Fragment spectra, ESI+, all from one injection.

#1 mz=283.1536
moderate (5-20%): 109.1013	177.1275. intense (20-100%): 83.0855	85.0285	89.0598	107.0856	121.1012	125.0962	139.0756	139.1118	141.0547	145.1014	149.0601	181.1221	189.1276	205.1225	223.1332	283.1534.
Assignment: Ion formula C15H23O5+; adduct and structure open. Eluted at 190 s.
Assigned peaks: 83.0855 C6H11+; 85.0285 C4H5O2+; 89.0598 C4H9O2+; 107.0856 C8H11+; 109.1013 C8H13+; 121.1012 C9H13+; 125.0962 C8H13O+; 139.0756 C8H11O2+; 139.1118 C9H15O+; 141.0547 C7H9O3+; 145.1014 C11H13+; 149.0601 C9H9O2+; 177.1275 C12H17O+; 181.1221 C11H17O2+; 189.1276 C13H17O+ (loss of C2H6O4); 205.1225 C13H17O2+ (loss of C2H6O3); 223.1332 C13H19O3+ (loss of C2H4O2); 283.1534 precursor

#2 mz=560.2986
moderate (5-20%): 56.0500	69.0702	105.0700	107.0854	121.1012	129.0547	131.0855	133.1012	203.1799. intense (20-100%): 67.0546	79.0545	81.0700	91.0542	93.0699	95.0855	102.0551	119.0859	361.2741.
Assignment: C27H47NO9P+; most likely C27H46NO9P as [M+H]+. No structure assigned. Eluted at 244 s.
Assigned peaks: 56.0500 C3H6N+; 67.0546 C5H7+; 69.0702 C5H9+; 79.0545 C6H7+; 81.0700 C6H9+; 91.0542 C7H7+; 93.0699 C7H9+; 95.0855 C7H11+; 102.0551 C4H8NO2+; 105.0700 C8H9+; 107.0854 C8H11+; 119.0859 C9H11+; 121.1012 C9H13+; 129.0547 C6H9O3+; 131.0855 C10H11+; 133.1012 C10H13+; 203.1799 C15H23+; 361.2741 C23H37O3+

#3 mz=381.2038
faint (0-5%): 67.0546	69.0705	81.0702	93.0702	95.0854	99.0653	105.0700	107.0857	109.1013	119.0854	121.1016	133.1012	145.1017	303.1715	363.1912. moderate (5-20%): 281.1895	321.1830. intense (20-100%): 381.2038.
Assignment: C22H30NaO4+; most likely C22H30O4 as [M+Na]+. No structure assigned. Eluted at 253 s.
Assigned peaks: 67.0546 C5H7+; 69.0705 C5H9+; 81.0702 C6H9+; 93.0702 C7H9+; 95.0854 C7H11+; 105.0700 C8H9+; 107.0857 C8H11+; 109.1013 C8H13+; 119.0854 C9H11+; 121.1016 C9H13+; 133.1012 C10H13+; 145.1017 C11H13+; 281.1895 C20H25O+; 303.1715 C20H24NaO+ (loss of C2H6O3); 321.1830 C20H26NaO2+ (loss of C2H4O2); 381.2038 precursor

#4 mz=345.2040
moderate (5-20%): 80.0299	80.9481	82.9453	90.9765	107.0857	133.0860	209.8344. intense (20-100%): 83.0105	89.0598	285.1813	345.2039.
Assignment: C19H30NaO4+; most likely C19H30O4 as [M+Na]+. No structure assigned. Eluted at 291 s.
Assigned peaks: 83.0105 C2H4NaO2+; 107.0857 C8H11+; 285.1813 C17H26NaO2+ (loss of C2H4O2); 345.2039 precursor

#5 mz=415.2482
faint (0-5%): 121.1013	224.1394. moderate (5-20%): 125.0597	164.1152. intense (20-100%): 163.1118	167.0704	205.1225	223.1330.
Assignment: Ion formula C25H35O5+; adduct and structure open. Eluted at 197 s.
Assigned peaks: 121.1013 C9H13+; 125.0597 C7H9O2+; 163.1118 C11H15O+; 167.0704 C9H11O3+; 205.1225 C13H17O2+; 223.1330 C13H19O3+

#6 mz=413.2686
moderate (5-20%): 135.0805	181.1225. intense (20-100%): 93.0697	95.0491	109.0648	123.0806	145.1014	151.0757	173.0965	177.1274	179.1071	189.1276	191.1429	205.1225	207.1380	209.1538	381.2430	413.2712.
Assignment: Ion formula C26H37O4+; adduct and structure open. Eluted at 245 s.
Assigned peaks: 93.0697 C7H9+; 95.0491 C6H7O+; 109.0648 C7H9O+; 123.0806 C8H11O+; 135.0805 C9H11O+; 145.1014 C11H13+; 151.0757 C9H11O2+; 173.0965 C12H13O+; 177.1274 C12H17O+; 179.1071 C11H15O2+; 181.1225 C11H17O2+; 189.1276 C13H17O+; 191.1429 C13H19O+; 205.1225 C13H17O2+; 207.1380 C13H19O2+; 209.1538 C13H21O2+; 381.2430 C25H33O3+ (loss of CH4O); 413.2712 precursor

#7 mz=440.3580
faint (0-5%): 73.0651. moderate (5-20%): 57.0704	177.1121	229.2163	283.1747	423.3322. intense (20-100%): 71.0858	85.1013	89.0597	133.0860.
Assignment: C22H50NO7+; most likely C22H46O7 as [M+NH4]+. No structure assigned. Class: Organooxygen compounds. Eluted at 263 s.
Structure candidates for C22H46O7 [M+NH4]+, most likely first: CCCCCCCCCCOCCOCCOCCOCCOCCOCCO 45%; CC(C)CCCCCCCOCCOCCOCCOCCOCCOCCO 6%; none of these 49%
Assigned peaks: 57.0704 C4H9+; 71.0858 C5H11+; 73.0651 C4H9O+; 85.1013 C6H13+; 89.0597 C4H9O2+; 133.0860 C6H13O3+; 177.1121 C8H17O4+; 229.2163 C14H29O2+; 283.1747 C12H27O7+; 423.3322 C22H47O7+ (loss of NH3)

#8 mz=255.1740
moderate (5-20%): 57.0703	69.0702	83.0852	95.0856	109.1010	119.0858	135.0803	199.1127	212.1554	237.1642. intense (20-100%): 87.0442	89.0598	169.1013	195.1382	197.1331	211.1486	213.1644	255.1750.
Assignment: Ion formula C18H23O+; adduct and structure open. Eluted at 266 s.
Assigned peaks: 57.0703 C4H9+; 69.0702 C5H9+; 83.0852 C6H11+; 95.0856 C7H11+; 109.1010 C8H13+; 119.0858 C9H11+; 135.0803 C9H11O+; 169.1013 C13H13+ (loss of C5H10O); 197.1331 C15H17+ (loss of C3H6O); 199.1127 C14H15O+ (loss of C4H8); 211.1486 C16H19+ (loss of C2H4O); 212.1554 C16H20+•; 213.1644 C16H21+ (loss of C2H2O); 237.1642 C18H21+ (loss of H2O); 255.1750 precursor

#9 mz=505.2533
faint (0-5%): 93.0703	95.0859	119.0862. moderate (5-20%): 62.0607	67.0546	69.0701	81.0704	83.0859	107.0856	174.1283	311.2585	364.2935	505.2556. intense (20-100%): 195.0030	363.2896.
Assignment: C22H43NaO9P+; most likely C22H43O9P as [M+Na]+. No structure assigned. Eluted at 256 s.
Assigned peaks: 67.0546 C5H7+; 69.0701 C5H9+; 81.0704 C6H9+; 83.0859 C6H11+; 93.0703 C7H9+; 95.0859 C7H11+; 107.0856 C8H11+; 119.0862 C9H11+; 195.0030 C3H9NaO6P+; 311.2585 C19H35O3+; 505.2556 precursor

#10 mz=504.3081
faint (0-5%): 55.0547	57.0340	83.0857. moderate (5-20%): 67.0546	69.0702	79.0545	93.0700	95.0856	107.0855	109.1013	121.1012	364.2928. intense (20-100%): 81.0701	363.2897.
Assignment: [M+H]+ of LPE 20:3, C25H46NO7P (rule-based lipid annotation). Eluted at 252 s.
Assigned peaks: 55.0547 C4H7+; 57.0340 C3H5O+; 67.0546 C5H7+; 69.0702 C5H9+; 79.0545 C6H7+; 81.0701 C6H9+; 83.0857 C6H11+; 93.0700 C7H9+; 95.0856 C7H11+; 107.0855 C8H11+; 109.1013 C8H13+; 121.1012 C9H13+; 363.2897 C23H39O3+

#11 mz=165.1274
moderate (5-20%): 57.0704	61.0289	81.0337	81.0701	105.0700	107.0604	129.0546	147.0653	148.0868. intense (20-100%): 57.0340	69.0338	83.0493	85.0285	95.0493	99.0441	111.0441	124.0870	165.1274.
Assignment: Ion formula C11H17O+; adduct and structure open. Eluted at 228 s.
Assigned peaks: 57.0340 C3H5O+; 57.0704 C4H9+; 69.0338 C4H5O+ (loss of C7H12); 81.0337 C5H5O+ (loss of C6H12); 81.0701 C6H9+ (loss of C5H8O); 83.0493 C5H7O+ (loss of C6H10); 95.0493 C6H7O+ (loss of C5H10); 105.0700 C8H9+ (loss of C3H8O); 165.1274 precursor

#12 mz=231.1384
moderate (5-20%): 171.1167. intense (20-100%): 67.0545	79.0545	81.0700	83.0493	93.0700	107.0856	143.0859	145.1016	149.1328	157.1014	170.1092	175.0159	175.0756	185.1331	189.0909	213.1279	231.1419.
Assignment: Unassigned. Eluted at 187 s.

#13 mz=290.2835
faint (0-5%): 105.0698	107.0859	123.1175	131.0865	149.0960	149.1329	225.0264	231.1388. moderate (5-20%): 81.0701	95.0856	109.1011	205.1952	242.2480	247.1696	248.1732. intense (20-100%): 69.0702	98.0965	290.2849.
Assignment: Ion formula C20H36N+; adduct and structure open. Eluted at 229 s.
Assigned peaks: 69.0702 C5H9+; 81.0701 C6H9+; 95.0856 C7H11+; 98.0965 C6H12N+; 105.0698 C8H9+; 107.0859 C8H11+; 109.1011 C8H13+; 123.1175 C9H15+; 131.0865 C10H11+; 149.1329 C11H17+; 205.1952 C15H25+ (loss of C5H11N); 290.2849 precursor

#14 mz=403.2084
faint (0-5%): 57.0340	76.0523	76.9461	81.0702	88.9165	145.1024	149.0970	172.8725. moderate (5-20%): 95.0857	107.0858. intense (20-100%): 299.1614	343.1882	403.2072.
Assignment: C21H32NaO6+; most likely C21H32O6 as [M+Na]+. No structure assigned. Eluted at 200 s.
Structure candidates for C21H32O6 [M+Na]+, most likely first: COC(=O)C1OC23CC(OC(C)=O)C4C(C)(C)CCCC4(C)C2CCC1O3 19%; CC(=O)OC1C=CCC(C(C)=CC=CC(C)O)OC(=O)CC(O)CCC1C 6%; COC(=O)C1(C)CCCC2(C)C1CCC1=CC3(C(C)(C)OO)CCC12OO3 4%; C=CC1(C)CC(=O)C2(O)C(CC(OC(C)=O)C3C(C)(C)CCC(O)C32C)O1 4%; none of these 67%
Assigned peaks: 57.0340 C3H5O+; 81.0702 C6H9+; 95.0857 C7H11+; 107.0858 C8H11+; 149.0970 C10H13O+; 299.1614 C17H24NaO3+; 343.1882 C19H28NaO4+ (loss of C2H4O2); 403.2072 precursor

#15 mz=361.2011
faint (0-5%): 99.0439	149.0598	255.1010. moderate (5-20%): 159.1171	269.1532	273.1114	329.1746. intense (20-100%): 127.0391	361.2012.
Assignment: Ion formula C21H29O5+; adduct and structure open. Eluted at 203 s.
Assigned peaks: 99.0439 C5H7O2+; 127.0391 C6H7O3+; 149.0598 C9H9O2+; 159.1171 C12H15+; 269.1532 C18H21O2+ (loss of C3H8O3); 273.1114 C16H17O4+ (loss of C5H12O); 329.1746 C20H25O4+ (loss of CH4O); 361.2012 precursor

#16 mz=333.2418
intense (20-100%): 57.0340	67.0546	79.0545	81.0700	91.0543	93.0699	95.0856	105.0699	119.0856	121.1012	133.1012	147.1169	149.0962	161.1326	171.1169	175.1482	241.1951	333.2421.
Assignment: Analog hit: *OCC1CO1 with * = one 20:4 acyl chain | [M+H]+ | delta -28.0313 | -C2H4. Ion C21H33O3+, neutral C21H32O3. Suggests C2H4 fewer (chain two carbons shorter). Treat the relationship as a lead only. Eluted at 236 s.
Assigned peaks: 57.0340 C3H5O+; 67.0546 C5H7+; 79.0545 C6H7+; 81.0700 C6H9+; 91.0543 C7H7+; 93.0699 C7H9+; 95.0856 C7H11+; 105.0699 C8H9+; 119.0856 C9H11+; 121.1012 C9H13+; 133.1012 C10H13+; 147.1169 C11H15+; 149.0962 C10H13O+; 161.1326 C12H17+; 171.1169 C13H15+; 175.1482 C13H19+; 241.1951 C18H25+ (loss of C3H8O3); 333.2421 precursor

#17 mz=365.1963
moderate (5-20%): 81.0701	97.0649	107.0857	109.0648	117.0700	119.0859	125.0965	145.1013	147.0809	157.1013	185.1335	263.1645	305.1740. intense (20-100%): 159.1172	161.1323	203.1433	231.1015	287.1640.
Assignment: Ion formula C20H29O6+; adduct and structure open. Eluted at 201 s.
Assigned peaks: 81.0701 C6H9+; 97.0649 C6H9O+; 107.0857 C8H11+; 109.0648 C7H9O+; 117.0700 C9H9+; 119.0859 C9H11+; 125.0965 C8H13O+; 145.1013 C11H13+; 147.0809 C10H11O+; 157.1013 C12H13+; 159.1172 C12H15+; 161.1323 C12H17+; 185.1335 C14H17+; 203.1433 C14H19O+; 231.1015 C14H15O3+; 263.1645 C16H23O3+; 287.1640 C18H23O3+ (loss of C2H6O3); 305.1740 C18H25O4+ (loss of C2H4O2)

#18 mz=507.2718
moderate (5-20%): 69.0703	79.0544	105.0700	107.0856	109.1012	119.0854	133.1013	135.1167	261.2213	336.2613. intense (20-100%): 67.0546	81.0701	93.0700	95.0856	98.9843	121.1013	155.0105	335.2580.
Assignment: [M+H]+ of LPG 18:3, C24H43O9P. Eluted at 242 s.
Assigned peaks: 67.0546 C5H7+; 69.0703 C5H9+; 79.0544 C6H7+; 81.0701 C6H9+; 93.0700 C7H9+; 95.0856 C7H11+; 98.9843 H4O4P+; 105.0700 C8H9+; 107.0856 C8H11+; 109.1012 C8H13+; 119.0854 C9H11+; 121.1013 C9H13+; 133.1013 C10H13+; 135.1167 C10H15+; 155.0105 C3H8O5P+; 261.2213 C18H29O+; 335.2580 C21H35O3+

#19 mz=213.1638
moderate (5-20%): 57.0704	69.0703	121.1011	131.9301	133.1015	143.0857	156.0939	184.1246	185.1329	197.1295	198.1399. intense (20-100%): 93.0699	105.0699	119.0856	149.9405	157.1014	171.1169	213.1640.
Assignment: Ion formula C16H21+; adduct and structure open. Eluted at 224 s.
Assigned peaks: 57.0704 C4H9+; 69.0703 C5H9+; 93.0699 C7H9+; 105.0699 C8H9+; 119.0856 C9H11+ (loss of C7H10); 121.1011 C9H13+ (loss of C7H8); 133.1015 C10H13+ (loss of C6H8); 143.0857 C11H11+ (loss of C5H10); 156.0939 C12H12+•; 157.1014 C12H13+ (loss of C4H8); 171.1169 C13H15+ (loss of C3H6); 184.1246 C14H16+•; 185.1329 C14H17+ (loss of C2H4); 198.1399 C15H18+•; 213.1640 precursor

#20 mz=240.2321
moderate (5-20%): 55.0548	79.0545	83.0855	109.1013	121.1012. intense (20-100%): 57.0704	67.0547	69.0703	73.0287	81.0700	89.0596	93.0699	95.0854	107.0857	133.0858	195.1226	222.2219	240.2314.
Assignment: Ion formula C15H30NO+; adduct and structure open. Eluted at 223 s.
Assigned peaks: 55.0548 C4H7+; 57.0704 C4H9+; 67.0547 C5H7+; 69.0703 C5H9+; 79.0545 C6H7+; 81.0700 C6H9+; 83.0855 C6H11+; 93.0699 C7H9+; 95.0854 C7H11+; 107.0857 C8H11+; 109.1013 C8H13+; 121.1012 C9H13+; 222.2219 C15H28N+ (loss of H2O); 240.2314 precursor

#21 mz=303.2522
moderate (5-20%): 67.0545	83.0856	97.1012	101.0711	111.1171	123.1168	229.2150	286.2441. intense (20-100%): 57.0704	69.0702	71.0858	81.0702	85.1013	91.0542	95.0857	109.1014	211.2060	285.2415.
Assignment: MG 14:0, C17H34O4, [M+H]+ (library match). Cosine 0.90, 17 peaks. Eluted at 250 s.
Assigned peaks: 57.0704 C4H9+; 67.0545 C5H7+; 69.0702 C5H9+; 71.0858 C5H11+; 81.0702 C6H9+; 83.0856 C6H11+; 85.1013 C6H13+; 95.0857 C7H11+; 97.1012 C7H13+; 109.1014 C8H13+; 111.1171 C8H15+; 123.1168 C9H15+; 211.2060 C14H27O+ (loss of C3H8O3); 285.2415 C17H33O3+ (loss of H2O)

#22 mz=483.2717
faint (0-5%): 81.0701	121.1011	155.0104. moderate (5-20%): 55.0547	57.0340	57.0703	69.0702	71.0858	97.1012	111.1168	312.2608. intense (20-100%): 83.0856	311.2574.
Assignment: C22H44O9P+; most likely C22H43O9P as [M+H]+. No structure assigned. Class: Glycerophospholipids. Eluted at 254 s.
Assigned peaks: 55.0547 C4H7+; 57.0340 C3H5O+; 57.0703 C4H9+; 69.0702 C5H9+; 71.0858 C5H11+; 81.0701 C6H9+; 83.0856 C6H11+; 97.1012 C7H13+; 111.1168 C8H15+; 121.1011 C9H13+; 155.0104 C3H8O5P+; 311.2574 C19H35O3+

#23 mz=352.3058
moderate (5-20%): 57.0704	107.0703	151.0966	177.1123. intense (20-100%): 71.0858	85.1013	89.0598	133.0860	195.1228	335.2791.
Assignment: C18H42NO5+; most likely C18H38O5 as [M+NH4]+. No structure assigned. Class: Organooxygen compounds. Eluted at 263 s.
Structure candidates for C18H38O5 [M+NH4]+, most likely first: 2-[2-[2-(2-decoxyethoxy)ethoxy]ethoxy]ethanol, CCCCCCCCCCOCCOCCOCCOCCO 37%; 2-[2-[2-[2-(8-methylnonoxy)ethoxy]ethoxy]ethoxy]ethanol, CC(C)CCCCCCCOCCOCCOCCOCCO 5%; none of these 58%
Assigned peaks: 57.0704 C4H9+; 71.0858 C5H11+; 85.1013 C6H13+; 107.0703 C4H11O3+; 151.0966 C6H15O4+; 195.1228 C8H19O5+; 335.2791 C18H39O5+ (loss of NH3)

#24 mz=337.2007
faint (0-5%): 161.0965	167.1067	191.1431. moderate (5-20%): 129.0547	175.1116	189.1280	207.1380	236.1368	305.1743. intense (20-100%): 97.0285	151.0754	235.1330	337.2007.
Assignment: C19H29O5+; most likely C19H28O5 as [M+H]+. No structure assigned. Eluted at 184 s.
Assigned peaks: 97.0285 C5H5O2+; 129.0547 C6H9O3+; 151.0754 C9H11O2+; 161.0965 C11H13O+; 167.1067 C10H15O2+; 175.1116 C12H15O+; 189.1280 C13H17O+; 191.1431 C13H19O+; 207.1380 C13H19O2+; 235.1330 C14H19O3+; 305.1743 C18H25O4+ (loss of CH4O); 337.2007 precursor

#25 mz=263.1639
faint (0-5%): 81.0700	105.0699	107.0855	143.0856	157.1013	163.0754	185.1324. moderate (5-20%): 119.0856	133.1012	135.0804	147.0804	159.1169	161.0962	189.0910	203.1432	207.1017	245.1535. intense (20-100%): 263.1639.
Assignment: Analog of Terrecyclic Acid (C=C1C(=O)CC2C3CCC(C(=O)O)C12CC3(C)C); mass difference +14.0157, +CH2. Ion C16H23O3+, neutral C16H22O3. The scaffold is a hypothesis. Eluted at 184 s.
Assigned peaks: 105.0699 C8H9+; 107.0855 C8H11+; 119.0856 C9H11+; 133.1012 C10H13+; 143.0856 C11H11+; 147.0804 C10H11O+; 157.1013 C12H13+; 159.1169 C12H15+; 161.0962 C11H13O+; 185.1324 C14H17+ (loss of C2H6O3); 189.0910 C12H13O2+ (loss of C4H10O); 203.1432 C14H19O+ (loss of C2H4O2); 207.1017 C12H15O3+ (loss of C4H8); 245.1535 C16H21O2+ (loss of H2O); 263.1639 precursor

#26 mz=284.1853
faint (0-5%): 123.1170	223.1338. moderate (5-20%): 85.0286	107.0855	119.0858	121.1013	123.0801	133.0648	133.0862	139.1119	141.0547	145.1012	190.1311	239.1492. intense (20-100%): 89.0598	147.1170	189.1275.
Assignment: C15H26NO4+; most likely C15H22O4 as [M+NH4]+. No structure assigned. Eluted at 189 s.
Assigned peaks: 85.0286 C4H5O2+; 107.0855 C8H11+; 119.0858 C9H11+; 121.1013 C9H13+; 123.0801 C8H11O+; 123.1170 C9H15+; 133.0648 C9H9O+; 139.1119 C9H15O+; 141.0547 C7H9O3+; 145.1012 C11H13+; 147.1170 C11H15+; 189.1275 C13H17O+ (loss of C2H9NO3); 223.1338 C13H19O3+ (loss of C2H7NO)

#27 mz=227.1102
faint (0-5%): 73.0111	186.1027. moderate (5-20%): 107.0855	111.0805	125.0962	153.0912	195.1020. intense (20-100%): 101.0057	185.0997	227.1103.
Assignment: C12H19O2S+; most likely C12H18O2S as [M+H]+. No structure assigned. Eluted at 185 s.
Assigned peaks: 73.0111 C3H5S+; 101.0057 C4H5OS+; 107.0855 C8H11+; 111.0805 C7H11O+; 125.0962 C8H13O+; 153.0912 C9H13O2+ (loss of C3H6S); 185.0997 C10H17OS+ (loss of C2H2O); 227.1103 precursor

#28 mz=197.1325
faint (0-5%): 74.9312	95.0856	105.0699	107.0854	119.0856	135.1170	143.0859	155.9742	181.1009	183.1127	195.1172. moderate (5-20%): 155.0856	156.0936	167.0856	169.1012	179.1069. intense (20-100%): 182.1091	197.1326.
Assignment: Ion formula C15H17+; adduct and structure open. Eluted at 224 s.
Assigned peaks: 95.0856 C7H11+; 105.0699 C8H9+ (loss of C7H8); 107.0854 C8H11+ (loss of C7H6); 119.0856 C9H11+ (loss of C6H6); 143.0859 C11H11+ (loss of C4H6); 155.0856 C12H11+ (loss of C3H6); 156.0936 C12H12+•; 167.0856 C13H11+ (loss of C2H6); 169.1012 C13H13+ (loss of C2H4); 181.1009 C14H13+ (loss of CH4); 182.1091 C14H14+•; 197.1326 precursor

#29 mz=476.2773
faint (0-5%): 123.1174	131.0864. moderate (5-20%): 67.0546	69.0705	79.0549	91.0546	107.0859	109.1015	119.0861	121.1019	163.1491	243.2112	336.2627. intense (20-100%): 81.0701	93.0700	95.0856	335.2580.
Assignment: Fragments are those of a lysophosphatidylethanolamine. Mass fits LPE 18:3, C23H42NO7P, as [M+H]+. Eluted at 234 s.
Assigned peaks: 67.0546 C5H7+; 69.0705 C5H9+; 79.0549 C6H7+; 81.0701 C6H9+; 91.0546 C7H7+; 93.0700 C7H9+; 95.0856 C7H11+; 107.0859 C8H11+; 109.1015 C8H13+; 119.0861 C9H11+; 121.1019 C9H13+; 123.1174 C9H15+; 131.0864 C10H11+; 163.1491 C12H19+; 243.2112 C18H27+; 335.2580 C21H35O3+

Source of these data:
Source given for the study: environmental samples
Acquired on: Q Exactive
Study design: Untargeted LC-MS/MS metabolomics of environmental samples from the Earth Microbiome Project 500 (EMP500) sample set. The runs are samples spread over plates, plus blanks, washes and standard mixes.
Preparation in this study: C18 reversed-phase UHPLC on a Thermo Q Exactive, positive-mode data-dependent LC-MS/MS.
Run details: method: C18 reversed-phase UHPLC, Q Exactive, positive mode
Title: EMP 500 Metabolomics
Tags: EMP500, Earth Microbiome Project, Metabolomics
